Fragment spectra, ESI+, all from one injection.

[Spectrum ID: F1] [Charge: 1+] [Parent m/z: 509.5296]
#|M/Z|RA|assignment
1|57.066|300|
2|71.084|999|C5H11+
3|97.064|160|C6H9O+
4|451.298|51|
//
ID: Ion formula C34H69O2+; adduct and structure open. Class: Fatty Acyls. (p = 0.96). tR 577 s.
Candidates for C34H68O2 [M+H]+, with the chance of each: 1-O-hexadecyl octadecanoate, CCCCCCCCCCCCCCCCCC(=O)OCCCCCCCCCCCCCCCC, p=0.28; Heptadecyl heptadecanoate, CCCCCCCCCCCCCCCCCOC(=O)CCCCCCCCCCCCCCCC, p=0.11; heptyl heptacosanoate, CCCCCCCCCCCCCCCCCCCCCCCCCCC(=O)OCCCCCCC, p=0.08; 1-O-octadecanyl hexadecanoate, CCCCCCCCCCCCCCCCCCOC(=O)CCCCCCCCCCCCCCC, p=0.07; 14-methylpentadecyl octadecanoate, CCCCCCCCCCCCCCCCCC(=O)OCCCCCCCCCCCCCC(C)C, p=0.05; not listed, p=0.41

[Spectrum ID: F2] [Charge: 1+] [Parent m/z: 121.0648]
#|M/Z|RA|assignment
1|52.028|64|
2|77.038|509|C6H5+ (loss of C2H4O)
3|80.047|204|
4|91.055|165|C7H7+ (loss of CH2O)
5|121.064|999|precursor
//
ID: Ion formula C8H9O+; adduct and structure open. (p = 1.00). tR 916 s.

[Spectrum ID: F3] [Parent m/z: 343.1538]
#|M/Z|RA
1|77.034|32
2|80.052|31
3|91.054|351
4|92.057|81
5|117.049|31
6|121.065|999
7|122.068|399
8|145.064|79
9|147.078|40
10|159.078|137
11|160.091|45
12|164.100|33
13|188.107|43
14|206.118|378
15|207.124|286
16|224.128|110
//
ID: No annotation. tR 931 s.

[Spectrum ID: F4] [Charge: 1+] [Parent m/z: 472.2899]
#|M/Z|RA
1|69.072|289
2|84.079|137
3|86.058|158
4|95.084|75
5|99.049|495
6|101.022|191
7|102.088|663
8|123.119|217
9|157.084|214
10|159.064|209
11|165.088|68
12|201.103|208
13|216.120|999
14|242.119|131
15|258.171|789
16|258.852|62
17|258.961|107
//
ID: No confident match or formula. tR 1059 s.

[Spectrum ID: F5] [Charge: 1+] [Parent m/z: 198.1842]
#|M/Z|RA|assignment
1|55.018|679|C3H3O+
2|55.053|591|C4H7+
3|57.071|999|C4H9+
4|67.055|104|C5H7+
5|71.048|261|C4H7O+
6|81.068|623|C6H9+
7|83.087|208|C6H11+
8|95.086|384|C7H11+
9|97.104|401|
10|100.074|266|C5H10NO+ (loss of C7H14)
11|135.116|120|C10H15+ (loss of C2H9NO)
12|163.147|543|C12H19+ (loss of H2O + NH3)
13|181.153|640|
//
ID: Ion formula C12H24NO+; adduct and structure open. (p = 0.95). tR 1084 s.

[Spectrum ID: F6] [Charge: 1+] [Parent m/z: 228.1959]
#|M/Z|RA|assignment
1|67.054|839|C5H7+
2|69.069|91|C5H9+
3|71.044|231|
4|79.055|133|C6H7+
5|81.071|999|C6H9+
6|83.086|122|C6H11+
7|85.064|132|C5H9O+
8|95.085|750|C7H11+
9|97.065|138|C6H9O+
10|97.097|54|
11|100.953|40|
12|107.087|34|
13|109.100|605|C8H13+
14|111.080|103|C7H11O+
15|121.098|38|
16|133.097|40|
17|175.147|501|C13H19+ (loss of 2 H2O + NH3)
//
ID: Ion formula C13H26NO2+; adduct and structure open. (p = 1.00). tR 1151 s.

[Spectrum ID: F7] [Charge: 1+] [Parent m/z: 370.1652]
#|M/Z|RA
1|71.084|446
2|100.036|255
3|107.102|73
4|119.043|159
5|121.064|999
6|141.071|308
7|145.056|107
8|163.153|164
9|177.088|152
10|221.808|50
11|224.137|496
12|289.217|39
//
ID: No annotation. tR 1175 s.

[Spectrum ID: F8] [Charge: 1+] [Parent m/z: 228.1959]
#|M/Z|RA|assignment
1|55.020|36|
2|55.054|186|C4H7+
3|67.053|223|C5H7+
4|69.071|238|C5H9+
5|71.049|131|C4H7O+
6|79.055|37|
7|81.071|252|C6H9+
8|83.085|265|C6H11+
9|85.025|73|
10|93.066|48|
11|95.085|999|C7H11+
12|97.103|128|
13|107.083|67|
14|109.100|691|C8H13+
15|111.084|39|
16|119.088|54|
17|133.101|109|C10H13+ (loss of C3H13NO2)
18|144.986|66|
19|147.117|203|C11H15+ (loss of C2H11NO2)
20|151.103|31|
21|155.108|40|
22|193.156|30|
//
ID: Ion formula C13H26NO2+; adduct and structure open. (p = 1.00). tR 1179 s.

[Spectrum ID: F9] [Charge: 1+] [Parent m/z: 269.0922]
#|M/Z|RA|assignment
1|121.066|119|C8H9O+
2|143.080|82|
3|154.068|86|
4|181.078|290|C12H9N2+ (loss of C3H4O3)
5|209.070|999|C13H9N2O+ (loss of C2H4O2)
6|237.067|310|C14H9N2O2+ (loss of CH4O)
//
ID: C15H13N2O3+; most likely C15H12N2O3 as [M+H]+. No structure assigned. (p = 0.90). tR 1208 s.

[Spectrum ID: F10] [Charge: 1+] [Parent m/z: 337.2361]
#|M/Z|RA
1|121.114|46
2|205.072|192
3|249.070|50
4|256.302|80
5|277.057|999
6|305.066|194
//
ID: No annotation. tR 1214 s.

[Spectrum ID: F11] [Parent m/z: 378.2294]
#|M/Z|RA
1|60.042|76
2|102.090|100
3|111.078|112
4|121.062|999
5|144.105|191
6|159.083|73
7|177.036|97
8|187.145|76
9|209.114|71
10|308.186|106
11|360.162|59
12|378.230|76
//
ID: Unknown. tR 1222 s.

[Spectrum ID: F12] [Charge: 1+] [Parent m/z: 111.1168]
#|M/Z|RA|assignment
1|55.054|999|C4H7+ (loss of C4H8)
2|69.069|432|C5H9+ (loss of C3H6)
3|70.942|296|
//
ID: Ion formula C8H15+; adduct and structure open. (p = 1.00). tR 1258 s.

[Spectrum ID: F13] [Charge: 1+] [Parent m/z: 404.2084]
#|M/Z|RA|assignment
1|69.028|108|
2|73.030|91|C3H5O2+
3|77.037|163|C6H5+
4|79.050|70|
5|85.025|66|
6|93.068|222|C7H9+
7|105.069|999|C8H9+
8|111.045|97|C6H7O2+
9|121.063|391|C8H9O+
10|129.059|118|
11|185.091|55|
//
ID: C22H30NO6+; most likely C22H26O6 as [M+NH4]+. No structure assigned. (p = 0.93). tR 1265 s.
Candidates for C22H26O6 [M+NH4]+, with the chance of each: Cc1ccc(C2OC3COC(c4ccc(C)cc4)OC3C(C(O)CO)O2)cc1, p=0.27; Cc1ccc(C2OCC(C(O)C(O)C3COC(c4ccc(C)cc4)O3)O2)cc1, p=0.09; Cc1ccccc1C1OC2COC(c3ccccc3C)OC2C(C(O)CO)O1, p=0.04; Cc1ccc(C2OCC(C3OC(c4ccc(C)cc4)OC3C(O)CO)O2)cc1, p=0.03; not listed, p=0.57

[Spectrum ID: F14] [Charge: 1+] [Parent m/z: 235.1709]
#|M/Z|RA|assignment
1|57.067|153|
2|77.038|106|C6H5+
3|81.067|405|
4|93.065|327|
5|95.089|231|
6|107.086|107|C8H11+
7|119.082|224|
8|121.093|100|
9|147.079|429|C10H11O+ (loss of C5H12O)
10|147.117|244|C11H15+ (loss of C4H8O2)
11|157.103|212|
12|159.116|999|C12H15+ (loss of C3H8O2)
13|175.151|366|
14|177.118|216|
15|199.150|319|C15H19+ (loss of 2 H2O)
16|208.167|49|
//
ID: Ion formula C15H23O2+; adduct and structure open. (p = 0.92). tR 1279 s.

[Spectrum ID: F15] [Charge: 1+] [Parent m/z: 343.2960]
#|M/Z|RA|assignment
1|57.069|113|C4H9+
2|95.084|128|C7H11+
3|123.108|56|
4|145.044|98|
5|161.089|81|
6|240.231|999|C15H30NO+
7|281.159|64|
8|287.127|36|
//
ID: Ion formula C19H39N2O3+; adduct and structure open. Class: Carboxylic acids and derivatives. (p = 1.00). tR 1324 s.

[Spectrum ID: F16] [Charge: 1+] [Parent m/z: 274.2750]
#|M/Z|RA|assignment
1|57.069|119|C4H9+
2|70.066|125|C4H8N+
3|71.085|40|C5H11+
4|72.087|38|
5|102.090|56|C5H12NO+
6|106.085|160|C4H12NO2+
7|123.116|11|C9H15+
8|171.105|87|
9|186.090|54|
10|256.265|9|C16H34NO+ (loss of H2O)
11|274.277|999|precursor
//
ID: C16H36NO2+; most likely C16H35NO2 as [M+H]+. No structure assigned. (p = 0.96). tR 1393 s.
Candidates, with the chance of each: Lauryldiethanolamine, CCCCCCCCCCCCN(CCO)CCO as [M+H]+, p=0.37; Palmitic acid, CCCCCCCCCCCCCCCC(=O)O as [M+NH4]+, p=0.05; Methyl pentadecanoate, CCCCCCCCCCCCCCC(=O)OC as [M+NH4]+, p=0.03; not listed, p=0.55

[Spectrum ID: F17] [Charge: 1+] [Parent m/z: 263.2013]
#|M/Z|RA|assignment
1|55.052|87|
2|67.050|32|
3|81.071|438|C6H9+
4|93.070|145|C7H9+
5|95.086|92|C7H11+
6|107.080|56|
7|121.102|999|C9H13+
8|135.119|239|C10H15+
9|141.018|40|
10|145.101|97|C11H13+
11|149.091|375|
12|149.132|232|C11H17+
13|153.091|104|C9H13O2+
14|163.107|187|
15|167.061|48|
16|171.115|36|
17|175.106|117|
18|185.132|81|C14H17+ (loss of C3H10O2)
19|203.175|130|
20|219.089|80|
21|248.073|88|
//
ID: Ion formula C17H27O2+; adduct and structure open. (p = 0.97). tR 1403 s.

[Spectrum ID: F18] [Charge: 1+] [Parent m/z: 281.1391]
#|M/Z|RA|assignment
1|57.031|60|
2|57.069|135|C4H9+
3|61.026|150|
4|69.034|615|C4H5O+
5|73.028|48|C3H5O2+
6|83.045|45|
7|91.057|44|
8|99.043|92|C5H7O2+
9|107.085|999|C8H11+
10|119.081|80|
11|135.078|444|
12|157.093|56|
13|203.100|64|
//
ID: Ion formula C15H21O5+; adduct and structure open. (p = 1.00). tR 1434 s.
Candidates for C15H22O6 [M+H-H2O]+, with the chance of each: Cc1ccc(C2OC(CO)C(O)C(C(O)CO)O2)cc1C, p=0.27; Cc1ccc(C2OCC(O)C(C(O)C(O)CO)O2)cc1C, p=0.09; Cc1ccc(C2OCC(O)C(C(O)C(O)CO)O2)c(C)c1, p=0.07; not listed, p=0.57

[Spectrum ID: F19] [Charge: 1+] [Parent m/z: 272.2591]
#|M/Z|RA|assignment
1|58.064|573|C3H8N+
2|69.066|195|
3|81.069|74|C6H9+
4|83.079|26|
5|96.048|22|
6|104.069|339|C4H10NO2+
7|118.884|49|
8|170.186|101|
9|202.230|39|
10|232.140|177|
11|254.253|239|
12|272.255|999|
//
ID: C16H34NO2+; most likely C16H33NO2 as [M+H]+. No structure assigned. (p = 0.92). tR 1454 s.
Candidates for C16H33NO2 [M+H]+, with the chance of each: 2-(Dodecyldimethylammonio)acetate, CCCCCCCCCCCC[N+](C)(C)CC(=O)[O-], p=0.40; dodecyl 2-(dimethylamino)acetate, CCCCCCCCCCCCOC(=O)CN(C)C, p=0.04; not listed, p=0.56

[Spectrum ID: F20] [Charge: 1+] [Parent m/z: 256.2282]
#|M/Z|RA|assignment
1|53.039|692|C4H5+
2|55.055|93|C4H7+
3|57.069|72|C4H9+
4|67.055|933|C5H7+
5|69.072|281|C5H9+
6|81.072|999|C6H9+
7|83.083|216|
8|93.071|610|C7H9+
9|95.086|874|C7H11+
10|96.969|42|
11|97.067|522|
12|109.098|561|
13|111.120|269|
14|114.943|206|
15|133.100|422|C10H13+
16|135.112|199|
17|151.109|340|
18|151.150|642|C11H19+
19|161.131|72|
//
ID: Ion formula C15H30NO2+; adduct and structure open. (p = 0.91). tR 1464 s.

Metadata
Source: Streptomyces sp.
Instrument: 6530A Q-TOF LC/MS
Study design: Extracts of environmental Streptomyces and Nocardia actinobacterial isolates from Mexico were profiled by LC-MS/MS for natural products discovery. The design is a survey of isolates without treatment groups.
Latitude and longitude as deposited: 26.59 N, 102.03 W
Strain: CC228A
Study: Mexican Actinobacterial Isolates
Keywords: Streptomyces, Nocardia, Natural products
